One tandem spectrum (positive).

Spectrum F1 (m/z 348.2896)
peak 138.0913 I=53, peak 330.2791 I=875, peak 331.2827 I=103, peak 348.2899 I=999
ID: Ion formula C22H38NO2+; adduct and structure open. Estimated probability 0.99. Observed at 290 s.
Assigned peaks: 348.2899 = C22H38NO2+ (precursor); 330.2791 = C22H36NO+ (loss of H2O); 138.0913 = C8H12NO+

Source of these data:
Species: Mus musculus
Mass spectrometer: Q Exactive
Strain: C57BL/6N
Social defeat: SHC
Latitude and longitude as deposited: 40.10 N, 107.25 W
Method: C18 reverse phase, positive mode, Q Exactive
Time: day 62
Material: feces
Setting: chronic disruption of rhythms
Treatment: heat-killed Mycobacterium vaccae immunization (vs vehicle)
Study: ONR Primary - Stool
MassIVE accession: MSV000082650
